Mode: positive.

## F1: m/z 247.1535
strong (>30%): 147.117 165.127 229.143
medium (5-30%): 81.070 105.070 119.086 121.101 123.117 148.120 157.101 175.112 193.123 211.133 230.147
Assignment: Likely formula C12H22O5 ([M+H]+, ion C12H23O5+). RT 174 s.
Peak formulas, by exact mass: m/z 81.070 C6H9+; m/z 105.070 C8H9+; m/z 119.086 C9H11+; m/z 121.101 C9H13+; m/z 123.117 C9H15+; m/z 147.117 C11H15+; m/z 157.101 C12H13+ (H10O5 lost); m/z 165.127 C11H17O+ (CH6O4 lost); m/z 175.112 C12H15O+ (H8O4 lost); m/z 193.123 C12H17O2+ (3 H2O lost); m/z 211.133 C12H19O3+ (2 H2O lost); m/z 229.143 C12H21O4+ (H2O lost)
Ranked candidates for C12H22O5 [M+H]+: 3-hydroxydodecanedioic acid, O=C(O)CCCCCCCCC(O)CC(=O)O, p=30%; 6-hydroxydodecanedioic acid, O=C(O)CCCCCC(O)CCCCC(=O)O, p=8%; 5-hydroxydodecanedioic acid, O=C(O)CCCCCCC(O)CCCC(=O)O, p=5%; other, p=57%

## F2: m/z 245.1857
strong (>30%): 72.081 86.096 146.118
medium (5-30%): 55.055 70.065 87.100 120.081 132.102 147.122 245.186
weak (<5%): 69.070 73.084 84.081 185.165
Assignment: Likely formula C12H24N2O3 ([M+H]+, ion C12H25N2O3+). Class: Carboxylic acids and derivatives. RT 150 s.
Peak formulas, by exact mass: m/z 55.055 C4H7+; m/z 70.065 C4H8N+; m/z 72.081 C4H10N+; m/z 86.096 C5H12N+; m/z 120.081 C8H10N+; m/z 132.102 C6H14NO2+; m/z 146.118 C7H16NO2+ (C5H9NO lost); m/z 185.165 C10H21N2O+ (C2H4O2 lost); m/z 245.186 C12H25N2O3+ precursor

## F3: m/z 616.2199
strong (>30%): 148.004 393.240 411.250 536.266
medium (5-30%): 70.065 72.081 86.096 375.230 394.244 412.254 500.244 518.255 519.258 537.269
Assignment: Likely formula C26H43NO10S2 ([M+Na]+, ion C26H43NNaO10S2+). Class: Steroids and steroid derivatives. RT 167 s.
Peak formulas, by exact mass: m/z 70.065 C4H8N+; m/z 72.081 C4H10N+; m/z 86.096 C5H12N+; m/z 411.250 C24H36NaO4+; m/z 518.255 C26H41NNaO6S+ (H2O4S lost); m/z 536.266 C26H43NNaO7S+ (SO3 lost)
Ranked candidates for C26H43NO10S2 [M+Na]+: CC(CCC(=O)NCCS(=O)(=O)O)C1CCC2C3C(=O)CC4CC(OS(=O)(=O)O)CCC4(C)C3CC(O)C12C (in silico), p=7%; CC(CCC(=O)NCCS(=O)(=O)O)C1CCC2C3C(OS(=O)(=O)O)CC4CC(=O)CCC4(C)C3CC(O)C12C (in silico), p=4%; other, p=89%

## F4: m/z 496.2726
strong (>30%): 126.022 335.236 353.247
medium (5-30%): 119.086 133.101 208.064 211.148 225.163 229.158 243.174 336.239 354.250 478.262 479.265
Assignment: Ion formula C26H42NO6S+; adduct and structure open. Class: Steroids and steroid derivatives. RT 164 s.
Peak formulas, by exact mass: m/z 119.086 C9H11+; m/z 126.022 C2H8NO3S+; m/z 133.101 C10H13+; m/z 208.064 C7H14NO4S+; m/z 211.148 C16H19+; m/z 225.163 C17H21+; m/z 229.158 C16H21O+; m/z 243.174 C17H23O+; m/z 335.236 C24H31O+; m/z 353.247 C24H33O2+; m/z 478.262 C26H40NO5S+ (H2O lost)

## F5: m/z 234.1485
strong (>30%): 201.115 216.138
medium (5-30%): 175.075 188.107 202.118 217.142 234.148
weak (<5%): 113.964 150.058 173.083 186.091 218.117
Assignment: Ion formula C14H20NO2+; adduct and structure open. Class: Indoles and derivatives. RT 178 s.
Peak formulas, by exact mass: m/z 175.075 C11H11O2+ (C3H9N lost); m/z 188.107 C12H14NO+ (C2H6O lost); m/z 201.115 C13H15NO+•; m/z 216.138 C14H18NO+ (H2O lost); m/z 234.148 C14H20NO2+ precursor

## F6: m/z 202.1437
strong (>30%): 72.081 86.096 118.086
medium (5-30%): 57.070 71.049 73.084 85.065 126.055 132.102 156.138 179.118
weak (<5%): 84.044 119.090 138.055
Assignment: Likely formula C10H19NO3 ([M+H]+, ion C10H20NO3+). Class: Carboxylic acids and derivatives. RT 173 s.
Peak formulas, by exact mass: m/z 57.070 C4H9+; m/z 71.049 C4H7O+; m/z 72.081 C4H10N+; m/z 84.044 C4H6NO+; m/z 85.065 C5H9O+; m/z 86.096 C5H12N+; m/z 118.086 C5H12NO2+ (C5H8O lost); m/z 132.102 C6H14NO2+ (C4H6O lost); m/z 156.138 C9H18NO+ (CH2O2 lost)

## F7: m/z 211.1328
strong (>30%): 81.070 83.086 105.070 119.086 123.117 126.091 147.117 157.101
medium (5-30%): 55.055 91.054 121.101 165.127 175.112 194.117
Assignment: Ion formula C12H19O3+; adduct and structure open. May be an in-source fragment. RT 177 s.
Peak formulas, by exact mass: m/z 55.055 C4H7+; m/z 81.070 C6H9+; m/z 83.086 C6H11+; m/z 91.054 C7H7+; m/z 105.070 C8H9+; m/z 119.086 C9H11+ (C3H8O3 lost); m/z 121.101 C9H13+ (C3H6O3 lost); m/z 123.117 C9H15+ (C3H4O3 lost); m/z 147.117 C11H15+ (CH2O2 + H2O lost); m/z 157.101 C12H13+ (3 H2O lost); m/z 165.127 C11H17O+ (CH2O2 lost); m/z 175.112 C12H15O+ (2 H2O lost)

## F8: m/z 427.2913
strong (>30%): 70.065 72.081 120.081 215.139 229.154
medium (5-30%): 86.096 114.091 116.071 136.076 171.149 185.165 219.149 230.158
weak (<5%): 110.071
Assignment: Likely formula C21H38N4O5 ([M+H]+, ion C21H39N4O5+). Class: Polypeptides. RT 148 s.
Peak formulas, by exact mass: m/z 70.065 C4H8N+; m/z 72.081 C4H10N+; m/z 86.096 C5H12N+; m/z 110.071 C5H8N3+; m/z 114.091 C6H12NO+; m/z 116.071 C5H10NO2+; m/z 120.081 C8H10N+; m/z 136.076 C8H10NO+; m/z 171.149 C9H19N2O+; m/z 185.165 C10H21N2O+; m/z 215.139 C10H19N2O3+; m/z 219.149 C13H19N2O+; m/z 229.154 C11H21N2O3+

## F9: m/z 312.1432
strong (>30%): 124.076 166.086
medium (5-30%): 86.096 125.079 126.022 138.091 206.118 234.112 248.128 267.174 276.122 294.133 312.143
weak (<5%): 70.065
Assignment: Ion formula C15H22NO6+; adduct and structure open. RT 162 s.
Peak formulas, by exact mass: m/z 70.065 C4H8N+; m/z 86.096 C5H12N+; m/z 124.076 C7H10NO+; m/z 138.091 C8H12NO+; m/z 166.086 C9H12NO2+; m/z 206.118 C12H16NO2+; m/z 234.112 C13H16NO3+ (C2H6O3 lost); m/z 248.128 C14H18NO3+ (CH2O2 + H2O lost); m/z 276.122 C15H18NO4+ (2 H2O lost); m/z 294.133 C15H20NO5+ (H2O lost); m/z 312.143 C15H22NO6+ precursor

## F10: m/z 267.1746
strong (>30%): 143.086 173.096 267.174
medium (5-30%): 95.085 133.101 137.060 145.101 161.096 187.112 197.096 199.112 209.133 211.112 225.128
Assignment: Formula only (level 4): ion C19H23O+; adduct uncertain. RT 171 s.
Peak formulas, by exact mass: m/z 95.085 C7H11+; m/z 133.101 C10H13+; m/z 143.086 C11H11+; m/z 145.101 C11H13+; m/z 161.096 C11H13O+; m/z 173.096 C12H13O+ (C7H10 lost); m/z 187.112 C13H15O+ (C6H8 lost); m/z 197.096 C14H13O+ (C5H10 lost); m/z 199.112 C14H15O+ (C5H8 lost); m/z 209.133 C16H17+ (C3H6O lost); m/z 211.112 C15H15O+ (C4H8 lost); m/z 225.128 C16H17O+ (C3H6 lost); m/z 267.174 C19H23O+ precursor

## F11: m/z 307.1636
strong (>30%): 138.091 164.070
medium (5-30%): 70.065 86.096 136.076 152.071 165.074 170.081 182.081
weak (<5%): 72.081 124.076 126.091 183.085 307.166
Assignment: Ion formula C16H23N2O4+; adduct and structure open. RT 155 s.
Peak formulas, by exact mass: m/z 70.065 C4H8N+; m/z 86.096 C5H12N+; m/z 126.091 C7H12NO+; m/z 136.076 C8H10NO+; m/z 138.091 C8H12NO+; m/z 152.071 C8H10NO2+; m/z 164.070 C9H10NO2+; m/z 170.081 C8H12NO3+; m/z 182.081 C9H12NO3+; m/z 307.166 C16H23N2O4+ precursor

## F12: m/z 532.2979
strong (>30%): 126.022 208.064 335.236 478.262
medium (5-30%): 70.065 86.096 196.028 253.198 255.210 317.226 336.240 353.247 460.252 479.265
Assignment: Likely formula C26H45NO8S ([M+H]+, ion C26H46NO8S+). Class: Steroids and steroid derivatives. RT 163 s.
Peak formulas, by exact mass: m/z 70.065 C4H8N+; m/z 86.096 C5H12N+; m/z 126.022 C2H8NO3S+; m/z 196.028 C5H10NO5S+; m/z 208.064 C7H14NO4S+; m/z 253.198 C16H29S+; m/z 255.210 C19H27+; m/z 317.226 C24H29+; m/z 335.236 C24H31O+; m/z 353.247 C24H33O2+; m/z 460.252 C26H38NO4S+ (H8O4 lost); m/z 478.262 C26H40NO5S+ (3 H2O lost)
Ranked candidates for C26H45NO8S [M+H]+: CC(CCC(=O)NCCS(=O)(=O)O)C1CCC2(O)C3C(O)CC4CC(O)CC(O)C4(C)C3CCC12C, p=4%; CC(CCC(=O)NCCS(=O)(=O)O)C1CCC2C3C(O)C(O)C4CC(O)CCC4(C)C3CC(O)C12C (in silico), p=3%; CC(CCC(=O)NCCS(=O)(=O)O)C1C(O)CC2C3C(O)C(O)C4CC(O)CCC4(C)C3CCC21C (in silico), p=3%; other, p=90%

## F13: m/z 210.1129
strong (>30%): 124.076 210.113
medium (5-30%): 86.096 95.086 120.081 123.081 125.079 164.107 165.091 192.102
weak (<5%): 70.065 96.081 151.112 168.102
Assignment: Ion formula C11H16NO3+; adduct and structure open. RT 160 s.
Peak formulas, by exact mass: m/z 70.065 C4H8N+; m/z 86.096 C5H12N+; m/z 95.086 C7H11+; m/z 96.081 C6H10N+; m/z 120.081 C8H10N+ (C3H6O3 lost); m/z 123.081 C8H11O+ (C3H5NO2 lost); m/z 124.076 C7H10NO+ (C4H6O2 lost); m/z 151.112 C10H15O+ (CHNO2 lost); m/z 164.107 C10H14NO+ (CH2O2 lost); m/z 165.091 C10H13O2+ (CH3NO lost); m/z 168.102 C9H14NO2+ (C2H2O lost); m/z 192.102 C11H14NO2+ (H2O lost); m/z 210.113 C11H16NO3+ precursor

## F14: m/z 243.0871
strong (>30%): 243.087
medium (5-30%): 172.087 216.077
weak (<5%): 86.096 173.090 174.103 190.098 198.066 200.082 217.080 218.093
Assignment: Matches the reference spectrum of lumichrome. Formula C12H10N4O2, ion [M+H]+, structure Cc1cc2nc3[nH]c(=O)[nH]c(=O)c3nc2cc1C. Compound class: Pteridines and derivatives. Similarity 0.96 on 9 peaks. RT 168 s.
Peak formulas, by exact mass: m/z 172.087 C10H10N3+ (C2HNO2 lost); m/z 198.066 C11H8N3O+ (CH3NO lost); m/z 200.082 C11H10N3O+ (HNCO lost); m/z 216.077 C11H10N3O2+ (HCN lost); m/z 243.087 C12H11N4O2+ precursor

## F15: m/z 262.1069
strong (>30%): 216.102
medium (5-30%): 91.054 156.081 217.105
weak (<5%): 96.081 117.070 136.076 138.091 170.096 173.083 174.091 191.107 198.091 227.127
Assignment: Likely formula C14H15NO4 ([M+H]+, ion C14H16NO4+). RT 182 s.
Peak formulas, by exact mass: m/z 91.054 C7H7+; m/z 156.081 C11H10N+; m/z 174.091 C11H12NO+ (C3H4O3 lost); m/z 198.091 C13H12NO+ (CH2O2 + H2O lost); m/z 216.102 C13H14NO2+ (CH2O2 lost)

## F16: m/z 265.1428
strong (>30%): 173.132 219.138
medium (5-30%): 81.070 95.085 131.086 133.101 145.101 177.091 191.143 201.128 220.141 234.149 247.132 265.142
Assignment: Likely formula C15H20O4 ([M+H]+, ion C15H21O4+). RT 175 s.
Peak formulas, by exact mass: m/z 81.070 C6H9+; m/z 95.085 C7H11+; m/z 131.086 C10H11+; m/z 133.101 C10H13+; m/z 145.101 C11H13+; m/z 173.132 C13H17+ (C2H4O4 lost); m/z 177.091 C11H13O2+ (C4H8O2 lost); m/z 191.143 C13H19O+ (C2H2O3 lost); m/z 201.128 C14H17O+ (CH2O2 + H2O lost); m/z 219.138 C14H19O2+ (CH2O2 lost); m/z 247.132 C15H19O3+ (H2O lost); m/z 265.142 C15H21O4+ precursor
Ranked candidates for C15H20O4 [M+H]+: C=C1C(=O)OCC1CC=C(C)CC1CC(C)C(=O)O1, p=22%; coriolopsin B, CC1(C)CC2=C(C(=O)O)C3CCC(C)(OC3=O)C2C1, p=3%; other, p=75%

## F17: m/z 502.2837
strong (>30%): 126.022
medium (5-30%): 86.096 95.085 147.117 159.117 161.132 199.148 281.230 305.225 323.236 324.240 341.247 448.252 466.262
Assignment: Likely formula C25H43NO7S ([M+H]+, ion C25H44NO7S+). Class: Steroids and steroid derivatives. RT 164 s.
Peak formulas, by exact mass: m/z 86.096 C5H12N+; m/z 95.085 C7H11+; m/z 126.022 C2H8NO3S+; m/z 147.117 C11H15+; m/z 159.117 C12H15+; m/z 161.132 C12H17+; m/z 199.148 C15H19+; m/z 281.230 C18H33S+; m/z 305.225 C23H29+; m/z 323.236 C23H31O+; m/z 341.247 C23H33O2+; m/z 448.252 C25H38NO4S+ (3 H2O lost); m/z 466.262 C25H40NO5S+ (2 H2O lost)
Ranked candidates for C25H43NO7S [M+H]+: CC(CC(=O)NCCS(=O)(=O)O)C1CCC2C3C(O)C(O)C4CC(O)CCC4(C)C3CCC12C (in silico), p=13%; CC(CC(=O)NCCS(=O)(=O)O)C1CCC2C3C(O)CC4CC(O)CCC4(C)C3CC(O)C12C, p=6%; CC12CCC(O)CC1CC(O)C1C2CCC2(C)C(C(CO)CC(=O)NCCS(=O)(=O)O)CCC12 (in silico), p=3%; other, p=78%

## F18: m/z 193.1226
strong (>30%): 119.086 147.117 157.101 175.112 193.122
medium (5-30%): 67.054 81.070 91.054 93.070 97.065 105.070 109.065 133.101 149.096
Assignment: Ion formula C12H17O2+; adduct and structure open. May be an in-source fragment. RT 175 s.
Peak formulas, by exact mass: m/z 67.054 C5H7+; m/z 81.070 C6H9+; m/z 91.054 C7H7+; m/z 93.070 C7H9+; m/z 97.065 C6H9O+ (C6H8O lost); m/z 105.070 C8H9+ (C4H8O2 lost); m/z 109.065 C7H9O+ (C5H8O lost); m/z 119.086 C9H11+ (C3H6O2 lost); m/z 133.101 C10H13+ (C2H4O2 lost); m/z 147.117 C11H15+ (CH2O2 lost); m/z 149.096 C10H13O+ (C2H4O lost); m/z 157.101 C12H13+ (2 H2O lost); m/z 175.112 C12H15O+ (H2O lost); m/z 193.122 C12H17O2+ precursor

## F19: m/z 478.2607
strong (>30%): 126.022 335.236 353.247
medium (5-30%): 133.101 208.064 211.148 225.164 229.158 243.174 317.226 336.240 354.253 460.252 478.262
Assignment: Ion formula C26H40NO5S+; adduct and structure open. Class: Steroids and steroid derivatives. May be an in-source fragment. RT 164 s.
Peak formulas, by exact mass: m/z 126.022 C2H8NO3S+; m/z 133.101 C10H13+; m/z 208.064 C7H14NO4S+; m/z 211.148 C16H19+; m/z 225.164 C17H21+; m/z 229.158 C16H21O+; m/z 243.174 C17H23O+; m/z 317.226 C24H29+; m/z 335.236 C24H31O+; m/z 353.247 C24H33O2+; m/z 460.252 C26H38NO4S+ (H2O lost); m/z 478.262 C26H40NO5S+ precursor

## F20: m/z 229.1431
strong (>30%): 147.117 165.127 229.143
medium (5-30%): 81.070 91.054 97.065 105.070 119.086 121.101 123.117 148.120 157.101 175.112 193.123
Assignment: Ion formula C12H21O4+; adduct and structure open. RT 174 s.
Peak formulas, by exact mass: m/z 81.070 C6H9+; m/z 91.054 C7H7+; m/z 97.065 C6H9O+; m/z 105.070 C8H9+; m/z 119.086 C9H11+; m/z 121.101 C9H13+; m/z 123.117 C9H15+; m/z 147.117 C11H15+ (CH6O4 lost); m/z 157.101 C12H13+ (H8O4 lost); m/z 165.127 C11H17O+ (CH2O2 + H2O lost); m/z 175.112 C12H15O+ (3 H2O lost); m/z 193.123 C12H17O2+ (2 H2O lost); m/z 229.143 C12H21O4+ precursor

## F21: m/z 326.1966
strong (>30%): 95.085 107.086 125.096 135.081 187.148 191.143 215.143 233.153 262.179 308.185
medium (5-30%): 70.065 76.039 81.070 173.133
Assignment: Ion formula C17H28NO5+; adduct and structure open. RT 178 s.
Peak formulas, by exact mass: m/z 70.065 C4H8N+; m/z 76.039 C2H6NO2+; m/z 81.070 C6H9+; m/z 95.085 C7H11+; m/z 107.086 C8H11+; m/z 125.096 C8H13O+; m/z 135.081 C9H11O+; m/z 173.133 C13H17+; m/z 187.148 C14H19+; m/z 191.143 C13H19O+; m/z 215.143 C15H19O+; m/z 233.153 C15H21O2+ (C2H7NO3 lost); m/z 262.179 C16H24NO2+ (CH2O2 + H2O lost); m/z 308.185 C17H26NO4+ (H2O lost)

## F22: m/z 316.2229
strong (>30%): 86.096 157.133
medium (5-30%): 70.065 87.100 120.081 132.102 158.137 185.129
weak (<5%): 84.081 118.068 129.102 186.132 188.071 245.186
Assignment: Likely formula C15H29N3O4 ([M+H]+, ion C15H30N3O4+). RT 150 s.
Peak formulas, by exact mass: m/z 70.065 C4H8N+; m/z 84.081 C5H10N+; m/z 86.096 C5H12N+; m/z 120.081 C8H10N+; m/z 132.102 C6H14NO2+; m/z 157.133 C8H17N2O+; m/z 185.129 C9H17N2O2+
Ranked candidates for C15H29N3O4 [M+H]+: Ala-Ile-Ile, CCC(C)C(NC(=O)C(NC(=O)C(C)N)C(C)CC)C(=O)O, p=8%; Ala-Ile-Leu, CCC(C)C(NC(=O)C(C)N)C(=O)NC(CC(C)C)C(=O)O, p=6%; Ala-Leu-Ile, CCC(C)C(NC(=O)C(CC(C)C)NC(=O)C(C)N)C(=O)O, p=5%; Ala-Leu-Leu, CC(C)CC(NC(=O)C(CC(C)C)NC(=O)C(C)N)C(=O)O, p=3%; other, p=78%

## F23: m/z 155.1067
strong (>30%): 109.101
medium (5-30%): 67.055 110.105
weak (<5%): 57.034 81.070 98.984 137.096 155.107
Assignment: Likely formula C9H14O2 ([M+H]+, ion C9H15O2+). RT 166 s.
Peak formulas, by exact mass: m/z 67.055 C5H7+ (C4H8O2 lost); m/z 81.070 C6H9+ (C3H6O2 lost); m/z 109.101 C8H13+ (CH2O2 lost); m/z 155.107 C9H15O2+ precursor

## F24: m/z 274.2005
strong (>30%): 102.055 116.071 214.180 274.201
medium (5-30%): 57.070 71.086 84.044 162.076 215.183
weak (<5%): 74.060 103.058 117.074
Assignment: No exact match. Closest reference: a known compound, CCCCCCCCNC(CC(=O)O)C(=O)O ([M+H]+ 246.1700), shifted by +28.0313 (+C2H4). Likely C14H27NO4, observed as [M+H]+. The scaffold is a hypothesis. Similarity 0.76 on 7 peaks. RT 168 s.
Peak formulas, by exact mass: m/z 57.070 C4H9+; m/z 71.086 C5H11+; m/z 84.044 C4H6NO+; m/z 102.055 C4H8NO2+; m/z 116.071 C5H10NO2+; m/z 162.076 C6H12NO4+; m/z 214.180 C12H24NO2+ (C2H4O2 lost); m/z 274.201 C14H28NO4+ precursor

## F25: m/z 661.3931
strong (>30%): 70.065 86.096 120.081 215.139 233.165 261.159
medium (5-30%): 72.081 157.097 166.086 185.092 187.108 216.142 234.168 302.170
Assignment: Likely formula C33H52N6O8 ([M+H]+, ion C33H53N6O8+). Class: Polypeptides. RT 182 s.
Peak formulas, by exact mass: m/z 70.065 C4H8N+; m/z 72.081 C4H10N+; m/z 86.096 C5H12N+; m/z 120.081 C8H10N+; m/z 157.097 C7H13N2O2+; m/z 166.086 C9H12NO2+; m/z 185.092 C8H13N2O3+; m/z 187.108 C8H15N2O3+; m/z 215.139 C10H19N2O3+; m/z 233.165 C14H21N2O+; m/z 261.159 C15H21N2O2+; m/z 302.170 C13H24N3O5+
Ranked candidates for C33H52N6O8 [M+H]+: CC(C)CC(NC(=O)C(N)Cc1ccccc1)C(=O)NC(C(=O)NC(CO)C(=O)N1CCCC1C(=O)NC(C(=O)O)C(C)C)C(C)C (in silico), p=14%; other, p=86%

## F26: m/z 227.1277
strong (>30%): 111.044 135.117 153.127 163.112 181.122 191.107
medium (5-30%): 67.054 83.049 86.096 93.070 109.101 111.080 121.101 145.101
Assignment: The ion is best explained as C12H19O4+. RT 183 s.
Peak formulas, by exact mass: m/z 67.054 C5H7+; m/z 83.049 C5H7O+; m/z 93.070 C7H9+; m/z 109.101 C8H13+; m/z 111.044 C6H7O2+; m/z 111.080 C7H11O+; m/z 121.101 C9H13+; m/z 135.117 C10H15+ (C2H4O4 lost); m/z 145.101 C11H13+ (CH6O4 lost); m/z 153.127 C10H17O+ (C2H2O3 lost); m/z 163.112 C11H15O+ (CH2O2 + H2O lost); m/z 181.122 C11H17O2+ (CH2O2 lost); m/z 191.107 C12H15O2+ (2 H2O lost)

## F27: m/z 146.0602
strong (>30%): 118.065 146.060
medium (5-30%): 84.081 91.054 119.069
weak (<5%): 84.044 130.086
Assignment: Ion formula C9H8NO+; adduct and structure open. RT 161 s.
Peak formulas, by exact mass: m/z 91.054 C7H7+ (C2HNO lost); m/z 118.065 C8H8N+ (CO lost); m/z 146.060 C9H8NO+ precursor

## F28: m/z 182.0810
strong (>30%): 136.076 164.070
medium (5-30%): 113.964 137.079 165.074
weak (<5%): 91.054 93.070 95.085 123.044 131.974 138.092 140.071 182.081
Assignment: Ion formula C9H12NO3+; adduct and structure open. RT 158 s.
Peak formulas, by exact mass: m/z 136.076 C8H10NO+ (CH2O2 lost); m/z 164.070 C9H10NO2+ (H2O lost); m/z 182.081 C9H12NO3+ precursor

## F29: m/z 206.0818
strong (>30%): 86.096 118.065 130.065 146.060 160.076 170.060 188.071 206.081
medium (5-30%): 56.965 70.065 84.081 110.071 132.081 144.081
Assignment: Level 3: C11H11NO3 | [M+H]+ | Indolelactic acid or isomer | O=C(O)C(O)Cc1c[nH]c2ccccc12. Belongs to Organoheterocyclic compounds / Indoles and derivatives. RT 149 s.
Peak formulas, by exact mass: m/z 118.065 C8H8N+ (C3H4O3 lost); m/z 130.065 C9H8N+ (C2H4O3 lost); m/z 132.081 C9H10N+ (C2H2O3 lost); m/z 144.081 C10H10N+ (CH2O3 lost); m/z 146.060 C9H8NO+ (C2H4O2 lost); m/z 160.076 C10H10NO+ (CH2O2 lost); m/z 170.060 C11H8NO+ (2 H2O lost); m/z 188.071 C11H10NO2+ (H2O lost); m/z 206.081 C11H12NO3+ precursor

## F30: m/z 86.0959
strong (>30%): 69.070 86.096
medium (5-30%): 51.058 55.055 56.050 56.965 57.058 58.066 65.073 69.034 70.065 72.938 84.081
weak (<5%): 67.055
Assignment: Ion formula C5H12N+; adduct and structure open. Class: Organonitrogen compounds. May be an in-source fragment. RT 145 s.
Peak formulas, by exact mass: m/z 55.055 C4H7+ (CH5N lost); m/z 56.050 C3H6N+ (C2H6 lost); m/z 58.066 C3H8N+ (C2H4 lost); m/z 69.070 C5H9+ (NH3 lost); m/z 70.065 C4H8N+ (CH4 lost); m/z 86.096 C5H12N+ precursor

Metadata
Species: Mus musculus
MS platform: Q-Exactive
Preparation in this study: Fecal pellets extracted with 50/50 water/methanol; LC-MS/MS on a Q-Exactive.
Run details: setting: On counter; treatment: room air control; time: collection 13; genotype: LDLR knockout; extract: 50/50 water/methanol; material: feces; latitude and longitude as deposited: 32.84 N, 117.26 W; dose: 8 weeks; medium: high-fat diet; cage: 3
Project: Mouse Fecal Metabolites
Accession: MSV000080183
